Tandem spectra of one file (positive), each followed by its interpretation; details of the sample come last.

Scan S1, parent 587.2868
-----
344.1762: 0.127 (C22H22N3O+);
346.1909: 0.098 (C22H24N3O+);
360.2061: 0.174 (C23H26N3O+);
390.1817: 0.132 (C23H24N3O3+ loss of C10H15NO3);
403.1886: 0.074;
404.1963: 0.240 (C24H26N3O3+ loss of C9H13NO3);
405.2009: 0.069;
419.2199: 0.158;
445.1981: 0.066;
462.2027: 1.000 (C26H28N3O5+ loss of C7H11NO);
463.2090: 0.901;
464.2145: 0.400;
465.2209: 0.100;
587.2848: 0.253 (C33H39N4O6+ (precursor))
-----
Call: Ion C33H39N4O6+, likely [M+H]+ of C33H38N4O6; structure open. Likely class: Tetrapyrroles and derivatives. Eluted at 4.7 min.
Chance of each structure for C33H38N4O6 [M+H]+: 12% C=CC1=C(C)C(=O)NC1=CC1=NC(=Cc2[nH]c(CC3NC(=O)C(CC)=C3C)c(C)c2CCC(=O)O)C(CCC(=O)O)=C1C (in silico) | 88% none of these

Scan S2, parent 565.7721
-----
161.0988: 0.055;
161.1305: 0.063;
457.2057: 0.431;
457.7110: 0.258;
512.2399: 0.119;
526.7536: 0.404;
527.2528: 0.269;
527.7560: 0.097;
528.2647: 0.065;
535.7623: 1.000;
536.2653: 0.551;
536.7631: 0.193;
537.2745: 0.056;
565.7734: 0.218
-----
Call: Unassigned. Eluted at 3.7 min.

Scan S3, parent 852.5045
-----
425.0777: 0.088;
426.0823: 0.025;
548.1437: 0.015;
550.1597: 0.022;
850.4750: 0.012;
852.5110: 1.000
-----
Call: No confident match or formula. Eluted at 4.1 min.

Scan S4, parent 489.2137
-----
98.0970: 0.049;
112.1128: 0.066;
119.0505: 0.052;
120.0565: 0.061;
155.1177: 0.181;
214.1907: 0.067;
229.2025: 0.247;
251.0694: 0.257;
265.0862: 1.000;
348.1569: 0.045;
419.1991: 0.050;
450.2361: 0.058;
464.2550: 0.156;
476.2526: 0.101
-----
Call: Not annotated. Eluted at 3.0 min.

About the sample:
Sample origin: Homo sapiens
Instrument: impact
Clinical group: ulcerative colitis
Treatment: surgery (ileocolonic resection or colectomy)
Material: feces
Project: SEED Grants - IBD Fecal
Repository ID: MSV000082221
